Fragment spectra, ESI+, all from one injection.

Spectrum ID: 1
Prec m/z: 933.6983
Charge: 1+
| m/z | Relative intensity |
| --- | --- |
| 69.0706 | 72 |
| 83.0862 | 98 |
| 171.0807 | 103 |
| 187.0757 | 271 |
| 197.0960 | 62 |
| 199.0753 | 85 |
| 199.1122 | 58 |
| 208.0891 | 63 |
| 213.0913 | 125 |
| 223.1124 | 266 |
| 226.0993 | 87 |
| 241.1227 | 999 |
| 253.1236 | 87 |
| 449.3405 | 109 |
Ion formula C62H93O6+; adduct and structure open. (p = 0.92). Elutes at 14.6 min.
Peak formulas, by exact mass: 69.0706 C5H9+ | 83.0862 C6H11+ | 171.0807 C12H11O+ | 187.0757 C12H11O2+ | 199.1122 C14H15O+ | 213.0913 C14H13O2+ | 223.1124 C16H15O+ | 241.1227 C16H17O2+ | 253.1236 C17H17O2+
Chance of each structure for C31H46O3 [2M+H]+: Phytonadione epoxide, (E,2S,3R)-, CC(=CCC12OC1(C)C(=O)c1ccccc1C2=O)CCCC(C)CCCC(C)CCCC(C)C: 0.23 | CC(=CCC1=C(C)C(=O)c2ccccc2C1=O)CC(O)CC(C)CCCC(C)CCCC(C)C: 0.19 | something else: 0.58

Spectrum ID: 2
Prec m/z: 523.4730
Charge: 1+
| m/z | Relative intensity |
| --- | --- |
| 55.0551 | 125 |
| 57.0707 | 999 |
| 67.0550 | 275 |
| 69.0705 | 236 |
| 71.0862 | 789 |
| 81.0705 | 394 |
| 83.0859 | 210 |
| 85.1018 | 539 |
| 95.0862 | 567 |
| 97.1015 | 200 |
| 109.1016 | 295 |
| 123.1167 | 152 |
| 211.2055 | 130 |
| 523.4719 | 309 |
Likely formula C33H64O5 ([M+H-H2O]+, ion C33H63O4+). Likely class: Glycerolipids. (p = 0.94). Elutes at 15.1 min.
Peak formulas, by exact mass: 55.0551 C4H7+ | 57.0707 C4H9+ | 67.0550 C5H7+ | 69.0705 C5H9+ | 71.0862 C5H11+ | 81.0705 C6H9+ | 83.0859 C6H11+ | 85.1018 C6H13+ | 95.0862 C7H11+ | 97.1015 C7H13+ | 109.1016 C8H13+ | 123.1167 C9H15+ | 523.4719 precursor

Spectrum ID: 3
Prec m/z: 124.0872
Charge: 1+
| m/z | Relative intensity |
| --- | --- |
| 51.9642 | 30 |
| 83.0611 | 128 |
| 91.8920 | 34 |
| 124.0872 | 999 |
Ion formula C6H10N3+; adduct and structure open. (p = 0.99). Elutes at 15.1 min.
Peak formulas, by exact mass: 83.0611 C4H7N2+ | 124.0872 precursor

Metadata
Sample origin: Synechococcus elongatus
Mass spectrometer: Q Exactive HF
This injection: treatment: CutA protein flow injection; genotype: wild type; extract: 80% methanol
Title: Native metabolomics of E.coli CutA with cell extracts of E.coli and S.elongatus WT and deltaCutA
